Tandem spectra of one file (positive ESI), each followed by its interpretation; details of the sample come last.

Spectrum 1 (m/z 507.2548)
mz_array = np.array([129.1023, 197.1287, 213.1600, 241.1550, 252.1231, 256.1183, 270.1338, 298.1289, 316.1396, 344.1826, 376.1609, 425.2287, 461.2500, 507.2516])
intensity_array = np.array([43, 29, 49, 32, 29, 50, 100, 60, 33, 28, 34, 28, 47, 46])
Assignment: Ion C22H39N2O11+; neutral C22H38N2O11, RDBE 5; structure open. RT 1.8 min.
Peak assignments: 507.2516 C22H39N2O11+ precursor | 461.2500 C21H37N2O9+ | 425.2287 C21H33N2O7+ | 376.1609 C16H26NO9+ | 344.1826 C17H28O7+• | 316.1396 C14H22NO7+ | 298.1289 C14H20NO6+ | 270.1338 C13H20NO5+ | 256.1183 C12H18NO5+ | 252.1231 C13H18NO4+ | 241.1550 C12H21N2O3+ | 213.1600 C11H21N2O2+ | 197.1287 C10H17N2O2+

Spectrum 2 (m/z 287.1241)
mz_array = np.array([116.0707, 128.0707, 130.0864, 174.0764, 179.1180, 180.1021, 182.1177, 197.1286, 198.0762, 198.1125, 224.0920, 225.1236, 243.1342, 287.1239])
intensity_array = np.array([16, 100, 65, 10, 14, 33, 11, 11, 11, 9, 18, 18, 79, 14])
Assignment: The ion is C12H19N2O6+. Likely class: Carboxylic acids and derivatives. (p = 0.99). RT 0.8 min.
Peak assignments: 287.1239 C12H19N2O6+ precursor | 243.1342 C11H19N2O4+ | 225.1236 C11H17N2O3+ | 224.0920 C11H14NO4+ | 198.1125 C10H16NO3+ | 198.0762 C9H12NO4+ | 197.1286 C10H17N2O2+ | 182.1177 C10H16NO2+ | 180.1021 C10H14NO2+ | 179.1180 C10H15N2O+ | 174.0764 C7H12NO4+ | 130.0864 C6H12NO2+ | 128.0707 C6H10NO2+ | 116.0707 C5H10NO2+

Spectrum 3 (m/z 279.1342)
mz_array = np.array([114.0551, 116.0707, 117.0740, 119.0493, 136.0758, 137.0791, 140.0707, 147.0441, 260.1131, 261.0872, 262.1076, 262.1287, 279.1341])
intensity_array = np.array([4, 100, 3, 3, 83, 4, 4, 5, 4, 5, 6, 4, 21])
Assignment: Likely formula C14H18N2O4 ([M+H]+, ion C14H19N2O4+). Likely class: Carboxylic acids and derivatives. (p = 1.00). RT 0.6 min.
Peak assignments: 279.1341 C14H19N2O4+ precursor | 262.1076 C14H16NO4+ | 147.0441 C9H7O2+ | 140.0707 C7H10NO2+ | 136.0758 C8H10NO+ | 116.0707 C5H10NO2+
Structure candidates for C14H18N2O4 [M+H]+, most likely first: 0.11 tyrosyl-proline, NC(Cc1ccc(O)cc1)C(=O)N1CCCC1C(=O)O | 0.89 none of these

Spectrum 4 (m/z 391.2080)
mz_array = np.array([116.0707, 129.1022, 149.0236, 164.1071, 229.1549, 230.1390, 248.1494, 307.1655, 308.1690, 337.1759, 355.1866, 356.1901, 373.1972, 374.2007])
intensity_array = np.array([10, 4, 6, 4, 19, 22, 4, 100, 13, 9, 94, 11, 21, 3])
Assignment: Best ion formula, uncertain: C17H31N2O8+. (p = 0.76). RT 1.5 min.
Peak assignments: 373.1972 C17H29N2O7+ | 355.1866 C17H27N2O6+ | 337.1759 C17H25N2O5+ | 307.1655 C16H23N2O4+ | 248.1494 C11H22NO5+ | 230.1390 C11H20NO4+ | 229.1549 C11H21N2O3+ | 149.0236 C8H5O3+ | 116.0707 C5H10NO2+

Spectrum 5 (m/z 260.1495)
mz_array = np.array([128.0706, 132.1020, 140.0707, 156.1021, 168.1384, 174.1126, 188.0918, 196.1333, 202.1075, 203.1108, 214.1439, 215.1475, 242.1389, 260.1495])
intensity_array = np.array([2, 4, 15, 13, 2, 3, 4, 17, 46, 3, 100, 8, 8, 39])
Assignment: Likely formula C12H21NO5 ([M+H]+, ion C12H22NO5+). Likely class: Carboxylic acids and derivatives. (p = 0.99). RT 0.7 min.
Peak assignments: 260.1495 C12H22NO5+ precursor | 242.1389 C12H20NO4+ | 214.1439 C11H20NO3+ | 202.1075 C9H16NO4+ | 196.1333 C11H18NO2+ | 188.0918 C8H14NO4+ | 156.1021 C8H14NO2+ | 140.0707 C7H10NO2+ | 132.1020 C6H14NO2+
Structure candidates for C12H21NO5 [M+H]+, most likely first: 0.11 CC(=O)CCC(NC(CC(C)C)C(=O)O)C(=O)O (in silico) | 0.89 none of these

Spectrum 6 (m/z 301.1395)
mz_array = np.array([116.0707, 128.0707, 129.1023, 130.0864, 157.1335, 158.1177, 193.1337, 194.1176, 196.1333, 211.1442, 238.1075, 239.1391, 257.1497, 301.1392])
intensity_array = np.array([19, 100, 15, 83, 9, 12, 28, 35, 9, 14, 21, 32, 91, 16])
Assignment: Likely formula C13H20N2O6 ([M+H]+, ion C13H21N2O6+). Likely class: Carboxylic acids and derivatives. (p = 0.87). RT 1.3 min.
Peak assignments: 301.1392 C13H21N2O6+ precursor | 257.1497 C12H21N2O4+ | 239.1391 C12H19N2O3+ | 238.1075 C12H16NO4+ | 211.1442 C11H19N2O2+ | 196.1333 C11H18NO2+ | 194.1176 C11H16NO2+ | 193.1337 C11H17N2O+ | 158.1177 C8H16NO2+ | 157.1335 C8H17N2O+ | 130.0864 C6H12NO2+ | 128.0707 C6H10NO2+ | 116.0707 C5H10NO2+

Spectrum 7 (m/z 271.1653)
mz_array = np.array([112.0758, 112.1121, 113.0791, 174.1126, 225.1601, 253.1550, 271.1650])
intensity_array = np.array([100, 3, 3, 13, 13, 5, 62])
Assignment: Likely formula C13H22N2O4 ([M+H]+, ion C13H23N2O4+). Likely class: Carboxylic acids and derivatives. (p = 0.98). RT 1.5 min.
Peak assignments: 271.1650 C13H23N2O4+ precursor | 253.1550 C13H21N2O3+ | 225.1601 C12H21N2O2+ | 174.1126 C8H16NO3+ | 112.0758 C6H10NO+

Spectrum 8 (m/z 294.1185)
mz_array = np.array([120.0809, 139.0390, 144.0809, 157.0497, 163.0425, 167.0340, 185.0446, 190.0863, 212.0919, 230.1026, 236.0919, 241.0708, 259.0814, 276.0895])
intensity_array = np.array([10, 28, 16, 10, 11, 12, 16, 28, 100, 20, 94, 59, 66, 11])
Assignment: The ion is C11H20NO8+. (p = 0.99). RT 0.9 min.
Peak assignments: 259.0814 C11H15O7+ | 241.0708 C11H13O6+ | 230.1026 C10H16NO5+ | 212.0919 C10H14NO4+ | 185.0446 C8H9O5+ | 167.0340 C8H7O4+ | 157.0497 C7H9O4+ | 139.0390 C7H7O3+

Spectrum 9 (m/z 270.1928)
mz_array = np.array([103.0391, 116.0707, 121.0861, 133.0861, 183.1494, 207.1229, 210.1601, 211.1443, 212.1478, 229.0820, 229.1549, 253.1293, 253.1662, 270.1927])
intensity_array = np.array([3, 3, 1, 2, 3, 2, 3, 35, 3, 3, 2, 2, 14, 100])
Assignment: Likely formula C12H23N5O2 ([M+H]+, ion C12H24N5O2+). Likely class: Carboxylic acids and derivatives. (p = 0.96). RT 1.1 min.
Peak assignments: 270.1927 C12H24N5O2+ precursor | 253.1662 C12H21N4O2+ | 211.1443 C11H19N2O2+ | 210.1601 C11H20N3O+ | 183.1494 C10H19N2O+ | 116.0707 C5H10NO2+
Structure candidates for C12H23N5O2 [M+H]+, most likely first: 0.42 cyclo(L-Leu-Arg), CC(C)CC1NC(=O)C(CCCNC(=N)N)NC1=O | 0.04 CCC(C)C1NC(=O)C(CCCNC(=N)N)NC1=O (in silico) | 0.54 none of these

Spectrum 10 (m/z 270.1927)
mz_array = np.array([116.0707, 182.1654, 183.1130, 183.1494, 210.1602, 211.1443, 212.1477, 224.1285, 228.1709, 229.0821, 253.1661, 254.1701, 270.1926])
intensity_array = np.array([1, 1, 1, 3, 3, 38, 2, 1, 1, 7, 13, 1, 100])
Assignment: Likely formula C12H23N5O2 ([M+H]+, ion C12H24N5O2+). Likely class: Carboxylic acids and derivatives. (p = 0.98). RT 0.9 min.
Peak assignments: 270.1926 C12H24N5O2+ precursor | 253.1661 C12H21N4O2+ | 211.1443 C11H19N2O2+ | 210.1602 C11H20N3O+ | 183.1494 C10H19N2O+
Structure candidates for C12H23N5O2 [M+H]+, most likely first: 0.43 cyclo(L-Leu-Arg), CC(C)CC1NC(=O)C(CCCNC(=N)N)NC1=O | 0.04 CCC(C)C1NC(=O)C(CCCNC(=N)N)NC1=O (in silico) | 0.53 none of these

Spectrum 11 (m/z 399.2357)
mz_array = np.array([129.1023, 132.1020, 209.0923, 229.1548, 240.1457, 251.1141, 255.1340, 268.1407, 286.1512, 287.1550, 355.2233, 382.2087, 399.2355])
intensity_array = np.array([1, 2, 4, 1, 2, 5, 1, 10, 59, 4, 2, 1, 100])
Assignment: Likely formula C17H30N6O5 ([M+H]+, ion C17H31N6O5+). (p = 0.97). RT 1.7 min.
Peak assignments: 399.2355 C17H31N6O5+ precursor | 286.1512 C11H20N5O4+ | 268.1407 C11H18N5O3+ | 251.1141 C11H15N4O3+ | 209.0923 C10H13N2O3+

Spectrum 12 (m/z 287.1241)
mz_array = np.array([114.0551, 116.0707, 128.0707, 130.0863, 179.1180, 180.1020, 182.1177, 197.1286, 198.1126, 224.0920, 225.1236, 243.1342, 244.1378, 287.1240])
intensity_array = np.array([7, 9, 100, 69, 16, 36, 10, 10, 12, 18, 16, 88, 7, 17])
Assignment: The ion is C12H19N2O6+. Likely class: Carboxylic acids and derivatives. (p = 0.99). RT 0.7 min.
Peak assignments: 287.1240 C12H19N2O6+ precursor | 243.1342 C11H19N2O4+ | 225.1236 C11H17N2O3+ | 224.0920 C11H14NO4+ | 198.1126 C10H16NO3+ | 197.1286 C10H17N2O2+ | 182.1177 C10H16NO2+ | 180.1020 C10H14NO2+ | 179.1180 C10H15N2O+ | 130.0863 C6H12NO2+ | 128.0707 C6H10NO2+ | 116.0707 C5H10NO2+ | 114.0551 C5H8NO2+

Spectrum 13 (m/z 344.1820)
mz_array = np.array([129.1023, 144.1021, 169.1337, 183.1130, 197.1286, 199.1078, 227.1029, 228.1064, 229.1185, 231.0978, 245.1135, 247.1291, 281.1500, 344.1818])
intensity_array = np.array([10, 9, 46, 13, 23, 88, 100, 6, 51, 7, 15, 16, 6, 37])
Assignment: Likely formula C15H25N3O6 ([M+H]+, ion C15H26N3O6+). Likely class: Carboxylic acids and derivatives. (p = 0.98). RT 0.6 min.
Peak assignments: 344.1818 C15H26N3O6+ precursor | 281.1500 C14H21N2O4+ | 247.1291 C10H19N2O5+ | 245.1135 C10H17N2O5+ | 231.0978 C9H15N2O5+ | 229.1185 C10H17N2O4+ | 227.1029 C10H15N2O4+ | 199.1078 C9H15N2O3+ | 197.1286 C10H17N2O2+ | 183.1130 C9H15N2O2+ | 169.1337 C9H17N2O+ | 144.1021 C7H14NO2+
Structure candidates for C15H25N3O6 [M+H]+, most likely first: 0.43 Pro-Glu-Val, CC(C)C(NC(=O)C(CCC(=O)O)NC(=O)C1CCCN1)C(=O)O | 0.57 none of these

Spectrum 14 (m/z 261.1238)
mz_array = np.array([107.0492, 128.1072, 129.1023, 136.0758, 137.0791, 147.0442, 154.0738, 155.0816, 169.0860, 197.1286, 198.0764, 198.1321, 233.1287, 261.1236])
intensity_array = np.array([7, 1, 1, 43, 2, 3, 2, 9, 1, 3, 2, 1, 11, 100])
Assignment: Level 3: C14H16N2O3 | [M+H]+ | cyclo(tyrosyl-prolyl) or isomer | O=C1C(Cc2ccc(O)cc2)N=C(O)C2CCCN12. Belongs to Organic acids and derivatives > Carboxylic acids and derivatives. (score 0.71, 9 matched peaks). RT 1.6 min.
Peak assignments: 261.1236 C14H17N2O3+ precursor | 233.1287 C13H17N2O2+ | 155.0816 C7H11N2O2+ | 147.0442 C9H7O2+ | 136.0758 C8H10NO+ | 107.0492 C7H7O+

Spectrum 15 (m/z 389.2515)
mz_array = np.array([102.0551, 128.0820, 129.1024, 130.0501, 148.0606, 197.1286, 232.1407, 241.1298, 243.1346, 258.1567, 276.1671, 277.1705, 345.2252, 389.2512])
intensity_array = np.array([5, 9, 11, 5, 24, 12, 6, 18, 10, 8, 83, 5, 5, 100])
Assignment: Likely formula C16H32N6O5 ([M+H]+, ion C16H33N6O5+). Likely class: Polypeptides. (p = 0.94). RT 1.9 min.
Peak assignments: 389.2512 C16H33N6O5+ precursor | 345.2252 C14H29N6O4+ | 276.1671 C10H22N5O4+ | 258.1567 C10H20N5O3+ | 243.1346 C11H19N2O4+ | 241.1298 C10H17N4O3+ | 232.1407 C8H18N5O3+ | 197.1286 C10H17N2O2+ | 148.0606 C5H10NO4+ | 130.0501 C5H8NO3+ | 128.0820 C5H10N3O+ | 102.0551 C4H8NO2+

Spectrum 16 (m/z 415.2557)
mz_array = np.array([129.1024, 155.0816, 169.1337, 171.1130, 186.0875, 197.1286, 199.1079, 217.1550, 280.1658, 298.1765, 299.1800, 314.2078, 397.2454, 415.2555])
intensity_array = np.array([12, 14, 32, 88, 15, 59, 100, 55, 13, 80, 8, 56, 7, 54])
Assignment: Likely formula C19H34N4O6 ([M+H]+, ion C19H35N4O6+). Likely class: Polypeptides. (p = 0.98). RT 1.9 min.
Peak assignments: 415.2555 C19H35N4O6+ precursor | 397.2454 C19H33N4O5+ | 314.2078 C15H28N3O4+ | 298.1765 C14H24N3O4+ | 280.1658 C14H22N3O3+ | 217.1550 C10H21N2O3+ | 199.1079 C9H15N2O3+ | 197.1286 C10H17N2O2+ | 186.0875 C7H12N3O3+ | 171.1130 C8H15N2O2+ | 169.1337 C9H17N2O+ | 155.0816 C7H11N2O2+
Structure candidates for C19H34N4O6 [M+H]+, most likely first: 0.18 CC(C)C(NC(=O)C(NC(=O)C1CCCN1C(=O)C(N)C(C)O)C(C)C)C(=O)O (in silico) | 0.82 none of these

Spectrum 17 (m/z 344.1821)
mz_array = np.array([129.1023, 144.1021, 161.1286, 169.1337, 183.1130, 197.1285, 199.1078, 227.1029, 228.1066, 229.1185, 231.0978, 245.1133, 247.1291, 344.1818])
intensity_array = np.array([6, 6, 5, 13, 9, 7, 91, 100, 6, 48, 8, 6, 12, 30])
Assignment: Likely formula C15H25N3O6 ([M+H]+, ion C15H26N3O6+). Likely class: Carboxylic acids and derivatives. (p = 0.99). RT 0.7 min.
Peak assignments: 344.1818 C15H26N3O6+ precursor | 247.1291 C10H19N2O5+ | 245.1133 C10H17N2O5+ | 231.0978 C9H15N2O5+ | 229.1185 C10H17N2O4+ | 227.1029 C10H15N2O4+ | 199.1078 C9H15N2O3+ | 197.1285 C10H17N2O2+ | 183.1130 C9H15N2O2+ | 169.1337 C9H17N2O+ | 161.1286 C7H17N2O2+ | 144.1021 C7H14NO2+
Structure candidates for C15H25N3O6 [M+H]+, most likely first: 0.43 Pro-Glu-Val, CC(C)C(NC(=O)C(CCC(=O)O)NC(=O)C1CCCN1)C(=O)O | 0.57 none of these

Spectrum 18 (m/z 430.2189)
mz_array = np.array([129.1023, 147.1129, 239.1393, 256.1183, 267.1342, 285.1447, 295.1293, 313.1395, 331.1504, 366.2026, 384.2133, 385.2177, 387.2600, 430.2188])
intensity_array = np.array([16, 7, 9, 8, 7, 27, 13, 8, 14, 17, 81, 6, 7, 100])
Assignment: Likely formula C19H31N3O8 ([M+H]+, ion C19H32N3O8+). Likely class: Carboxylic acids and derivatives. (p = 0.95). RT 1.8 min.
Peak assignments: 430.2188 C19H32N3O8+ precursor | 384.2133 C18H30N3O6+ | 366.2026 C18H28N3O5+ | 331.1504 C14H23N2O7+ | 313.1395 C14H21N2O6+ | 295.1293 C14H19N2O5+ | 285.1447 C13H21N2O5+ | 267.1342 C13H19N2O4+ | 256.1183 C12H18NO5+ | 239.1393 C12H19N2O3+ | 147.1129 C6H15N2O2+

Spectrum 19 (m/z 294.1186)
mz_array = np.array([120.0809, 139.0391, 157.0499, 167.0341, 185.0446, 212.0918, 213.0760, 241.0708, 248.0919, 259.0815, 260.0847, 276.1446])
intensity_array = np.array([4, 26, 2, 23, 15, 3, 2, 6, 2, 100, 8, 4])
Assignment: Likely formula C11H16O8 ([M+NH4]+, ion C11H20NO8+). (p = 0.99). RT 1.1 min.
Peak assignments: 259.0815 C11H15O7+ | 241.0708 C11H13O6+ | 185.0446 C8H9O5+ | 167.0341 C8H7O4+ | 139.0391 C7H7O3+

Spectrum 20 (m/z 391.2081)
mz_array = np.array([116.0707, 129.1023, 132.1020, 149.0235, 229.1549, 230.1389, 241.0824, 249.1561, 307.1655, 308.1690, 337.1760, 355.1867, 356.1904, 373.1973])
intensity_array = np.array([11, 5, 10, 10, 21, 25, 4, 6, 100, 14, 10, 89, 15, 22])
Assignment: Best ion formula, uncertain: C17H31N2O8+. (p = 0.76). RT 1.4 min.
Peak assignments: 373.1973 C17H29N2O7+ | 355.1867 C17H27N2O6+ | 337.1760 C17H25N2O5+ | 307.1655 C16H23N2O4+ | 230.1389 C11H20NO4+ | 229.1549 C11H21N2O3+ | 149.0235 C8H5O3+ | 132.1020 C6H14NO2+ | 116.0707 C5H10NO2+

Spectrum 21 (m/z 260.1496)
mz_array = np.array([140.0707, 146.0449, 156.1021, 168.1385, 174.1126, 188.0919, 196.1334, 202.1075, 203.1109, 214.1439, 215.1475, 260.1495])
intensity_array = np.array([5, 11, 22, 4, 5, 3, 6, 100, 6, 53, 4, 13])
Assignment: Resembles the [M+H]+ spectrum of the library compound (CC(=O)OCC(NC(CC(C)C)C(=O)O)C(=O)O, m/z 262.1285); the precursor differs by +CH2 -O. Ion C12H22NO5+, neutral C12H21NO5. The formula is firmer than the structure. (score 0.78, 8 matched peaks). RT 0.8 min.
Peak assignments: 260.1495 C12H22NO5+ precursor | 214.1439 C11H20NO3+ | 202.1075 C9H16NO4+ | 174.1126 C8H16NO3+ | 168.1385 C10H18NO+ | 156.1021 C8H14NO2+ | 146.0449 C5H8NO4+

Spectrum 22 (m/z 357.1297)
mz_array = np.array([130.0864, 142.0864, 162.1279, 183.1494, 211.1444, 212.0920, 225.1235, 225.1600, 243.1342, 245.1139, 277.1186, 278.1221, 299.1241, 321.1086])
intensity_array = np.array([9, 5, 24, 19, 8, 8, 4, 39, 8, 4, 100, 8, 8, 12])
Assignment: Formula only (level 4): C15H20N2O8, [M+H]+. RT 1.4 min.
Peak assignments: 321.1086 C15H17N2O6+ | 299.1241 C13H19N2O6+ | 277.1186 C14H17N2O4+ | 245.1139 C10H17N2O5+ | 243.1342 C11H19N2O4+ | 225.1600 C12H21N2O2+ | 225.1235 C11H17N2O3+ | 212.0920 C10H14NO4+ | 211.1444 C11H19N2O2+ | 162.1279 C11H16N+ | 142.0864 C7H12NO2+ | 130.0864 C6H12NO2+

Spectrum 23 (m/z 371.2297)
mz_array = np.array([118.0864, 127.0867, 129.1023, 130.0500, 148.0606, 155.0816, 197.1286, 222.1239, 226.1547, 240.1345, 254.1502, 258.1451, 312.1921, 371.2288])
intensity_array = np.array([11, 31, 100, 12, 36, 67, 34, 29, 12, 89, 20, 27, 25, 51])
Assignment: Likely formula C17H30N4O5 ([M+H]+, ion C17H31N4O5+). Likely class: Polypeptides. (p = 0.94). RT 1.7 min.
Peak assignments: 371.2288 C17H31N4O5+ precursor | 312.1921 C15H26N3O4+ | 258.1451 C11H20N3O4+ | 254.1502 C12H20N3O3+ | 240.1345 C11H18N3O3+ | 226.1547 C11H20N3O2+ | 222.1239 C11H16N3O2+ | 197.1286 C10H17N2O2+ | 155.0816 C7H11N2O2+ | 148.0606 C5H10NO4+ | 130.0500 C5H8NO3+ | 127.0867 C6H11N2O+ | 118.0864 C5H12NO2+

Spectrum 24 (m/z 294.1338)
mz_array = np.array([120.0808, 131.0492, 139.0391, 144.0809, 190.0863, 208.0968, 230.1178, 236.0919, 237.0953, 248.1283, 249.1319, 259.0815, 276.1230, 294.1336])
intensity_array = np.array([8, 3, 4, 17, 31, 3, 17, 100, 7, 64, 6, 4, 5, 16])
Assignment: Likely formula C15H19NO5 ([M+H]+, ion C15H20NO5+). Likely class: Carboxylic acids and derivatives. (p = 0.99). RT 1.5 min.
Peak assignments: 294.1336 C15H20NO5+ precursor | 276.1230 C15H18NO4+ | 248.1283 C14H18NO3+ | 236.0919 C12H14NO4+ | 230.1178 C14H16NO2+ | 190.0863 C11H12NO2+ | 144.0809 C10H10N+ | 120.0808 C8H10N+

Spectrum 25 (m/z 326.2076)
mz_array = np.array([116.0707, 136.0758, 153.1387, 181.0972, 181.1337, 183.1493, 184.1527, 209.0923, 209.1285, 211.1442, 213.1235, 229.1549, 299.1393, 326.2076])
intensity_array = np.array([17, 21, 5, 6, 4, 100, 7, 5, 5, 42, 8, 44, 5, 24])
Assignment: Likely formula C16H27N3O4 ([M+H]+, ion C16H28N3O4+). (p = 1.00). RT 1.8 min.
Peak assignments: 326.2076 C16H28N3O4+ precursor | 229.1549 C11H21N2O3+ | 213.1235 C10H17N2O3+ | 211.1442 C11H19N2O2+ | 209.1285 C11H17N2O2+ | 209.0923 C10H13N2O3+ | 183.1493 C10H19N2O+ | 181.1337 C10H17N2O+ | 181.0972 C9H13N2O2+ | 153.1387 C9H17N2+ | 136.0758 C8H10NO+ | 116.0707 C5H10NO2+

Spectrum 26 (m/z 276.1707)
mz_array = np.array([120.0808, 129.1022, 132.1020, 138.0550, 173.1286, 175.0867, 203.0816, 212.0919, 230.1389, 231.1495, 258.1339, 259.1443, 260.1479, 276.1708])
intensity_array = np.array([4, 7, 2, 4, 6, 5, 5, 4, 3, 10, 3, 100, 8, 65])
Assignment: Likely formula C15H21N3O2 ([M+H]+, ion C15H22N3O2+). Likely class: Carboxylic acids and derivatives. (p = 0.72). RT 0.6 min.
Peak assignments: 276.1708 C15H22N3O2+ precursor | 259.1443 C15H19N2O2+ | 231.1495 C14H19N2O+ | 203.0816 C11H11N2O2+ | 175.0867 C10H11N2O+ | 173.1286 C8H17N2O2+ | 138.0550 C7H8NO2+ | 120.0808 C8H10N+
Structure candidates for C15H21N3O2 [M+H]+, most likely first: 0.39 3-(4-aminobutyl)-6-benzylpiperazine-2,5-dione, NCCCCC1NC(=O)C(Cc2ccccc2)NC1=O | 0.61 none of these

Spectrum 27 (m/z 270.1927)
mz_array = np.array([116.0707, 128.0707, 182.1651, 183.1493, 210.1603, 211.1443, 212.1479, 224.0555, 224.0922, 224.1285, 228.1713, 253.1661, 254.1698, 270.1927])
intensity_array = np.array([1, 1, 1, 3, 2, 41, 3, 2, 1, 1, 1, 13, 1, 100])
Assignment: Likely formula C12H23N5O2 ([M+H]+, ion C12H24N5O2+). Likely class: Carboxylic acids and derivatives. (p = 0.98). RT 0.7 min.
Peak assignments: 270.1927 C12H24N5O2+ precursor | 253.1661 C12H21N4O2+ | 211.1443 C11H19N2O2+ | 210.1603 C11H20N3O+ | 183.1493 C10H19N2O+
Structure candidates for C12H23N5O2 [M+H]+, most likely first: 0.42 cyclo(L-Leu-Arg), CC(C)CC1NC(=O)C(CCCNC(=N)N)NC1=O | 0.04 CCC(C)C1NC(=O)C(CCCNC(=N)N)NC1=O (in silico) | 0.54 none of these

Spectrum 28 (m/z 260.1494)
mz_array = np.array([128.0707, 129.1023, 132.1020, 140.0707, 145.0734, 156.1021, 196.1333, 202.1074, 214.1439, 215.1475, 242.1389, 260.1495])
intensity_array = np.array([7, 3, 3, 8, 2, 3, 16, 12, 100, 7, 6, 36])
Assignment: Likely formula C12H21NO5 ([M+H]+, ion C12H22NO5+). Likely class: Carboxylic acids and derivatives. (p = 0.96). RT 0.6 min.
Peak assignments: 260.1495 C12H22NO5+ precursor | 242.1389 C12H20NO4+ | 214.1439 C11H20NO3+ | 202.1074 C9H16NO4+ | 196.1333 C11H18NO2+ | 140.0707 C7H10NO2+ | 128.0707 C6H10NO2+

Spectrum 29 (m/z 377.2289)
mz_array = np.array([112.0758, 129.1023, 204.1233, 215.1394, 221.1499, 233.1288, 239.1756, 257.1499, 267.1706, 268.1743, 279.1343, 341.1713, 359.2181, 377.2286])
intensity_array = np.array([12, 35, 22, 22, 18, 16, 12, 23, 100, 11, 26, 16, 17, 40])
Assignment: Likely formula C17H32N2O7 ([M+H]+, ion C17H33N2O7+). (p = 0.90). RT 1.8 min.
Peak assignments: 377.2286 C17H33N2O7+ precursor | 359.2181 C17H31N2O6+ | 279.1343 C14H19N2O4+ | 267.1706 C14H23N2O3+ | 257.1499 C12H21N2O4+ | 239.1756 C13H23N2O2+ | 221.1499 C9H21N2O4+ | 215.1394 C10H19N2O3+ | 204.1233 C9H18NO4+ | 112.0758 C6H10NO+

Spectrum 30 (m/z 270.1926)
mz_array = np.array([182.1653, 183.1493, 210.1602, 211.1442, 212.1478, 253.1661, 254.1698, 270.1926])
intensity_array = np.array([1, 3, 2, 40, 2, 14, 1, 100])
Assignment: Likely formula C12H23N5O2 ([M+H]+, ion C12H24N5O2+). Likely class: Carboxylic acids and derivatives. (p = 0.99). RT 0.8 min.
Peak assignments: 270.1926 C12H24N5O2+ precursor | 253.1661 C12H21N4O2+ | 211.1442 C11H19N2O2+ | 210.1602 C11H20N3O+ | 183.1493 C10H19N2O+
Structure candidates for C12H23N5O2 [M+H]+, most likely first: 0.43 cyclo(L-Leu-Arg), CC(C)CC1NC(=O)C(CCCNC(=N)N)NC1=O | 0.04 CCC(C)C1NC(=O)C(CCCNC(=N)N)NC1=O (in silico) | 0.53 none of these

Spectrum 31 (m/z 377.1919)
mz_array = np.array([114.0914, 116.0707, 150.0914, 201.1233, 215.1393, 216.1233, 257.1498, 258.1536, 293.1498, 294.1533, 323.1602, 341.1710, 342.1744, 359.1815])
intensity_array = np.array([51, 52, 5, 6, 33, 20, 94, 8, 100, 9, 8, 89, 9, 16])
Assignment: Likely formula C16H28N2O8 ([M+H]+, ion C16H29N2O8+). (p = 0.95). RT 0.7 min.
Peak assignments: 359.1815 C16H27N2O7+ | 341.1710 C16H25N2O6+ | 323.1602 C16H23N2O5+ | 293.1498 C15H21N2O4+ | 257.1498 C12H21N2O4+ | 216.1233 C10H18NO4+ | 215.1393 C10H19N2O3+ | 201.1233 C9H17N2O3+ | 150.0914 C9H12NO+ | 116.0707 C5H10NO2+ | 114.0914 C6H12NO+

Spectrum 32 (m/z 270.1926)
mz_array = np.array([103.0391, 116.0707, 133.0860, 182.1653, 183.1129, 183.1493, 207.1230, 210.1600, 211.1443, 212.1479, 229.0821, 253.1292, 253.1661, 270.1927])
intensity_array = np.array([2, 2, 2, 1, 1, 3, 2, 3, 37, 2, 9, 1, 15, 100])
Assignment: Likely formula C12H23N5O2 ([M+H]+, ion C12H24N5O2+). Likely class: Carboxylic acids and derivatives. (p = 0.96). RT 1.0 min.
Peak assignments: 270.1927 C12H24N5O2+ precursor | 253.1661 C12H21N4O2+ | 211.1443 C11H19N2O2+ | 210.1600 C11H20N3O+ | 183.1493 C10H19N2O+ | 116.0707 C5H10NO2+
Structure candidates for C12H23N5O2 [M+H]+, most likely first: 0.42 cyclo(L-Leu-Arg), CC(C)CC1NC(=O)C(CCCNC(=N)N)NC1=O | 0.04 CCC(C)C1NC(=O)C(CCCNC(=N)N)NC1=O (in silico) | 0.54 none of these

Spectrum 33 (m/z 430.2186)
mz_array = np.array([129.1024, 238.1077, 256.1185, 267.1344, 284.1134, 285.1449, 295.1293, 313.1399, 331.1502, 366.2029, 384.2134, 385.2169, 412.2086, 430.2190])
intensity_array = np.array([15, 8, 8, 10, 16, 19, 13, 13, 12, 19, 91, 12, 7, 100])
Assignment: Likely formula C19H31N3O8 ([M+H]+, ion C19H32N3O8+). Likely class: Carboxylic acids and derivatives. (p = 0.97). RT 1.8 min.
Peak assignments: 430.2190 C19H32N3O8+ precursor | 412.2086 C19H30N3O7+ | 384.2134 C18H30N3O6+ | 366.2029 C18H28N3O5+ | 331.1502 C14H23N2O7+ | 313.1399 C14H21N2O6+ | 295.1293 C14H19N2O5+ | 285.1449 C13H21N2O5+ | 284.1134 C13H18NO6+ | 267.1344 C13H19N2O4+ | 256.1185 C12H18NO5+ | 238.1077 C12H16NO4+

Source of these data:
Sample origin: Pseudomonas sp. OK266
Acquired on: Q Exactive
Preparation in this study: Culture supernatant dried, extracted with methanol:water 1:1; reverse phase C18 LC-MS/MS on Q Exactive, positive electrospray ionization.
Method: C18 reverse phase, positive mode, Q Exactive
Extract: methanol-water (1:1)
Medium: R2A
Material: culture supernatant
Strain: Pseudomonas sp. OK266
Project: Populus trees 153 microbial isolates
Tags: Populus tree, Plant-microbiome
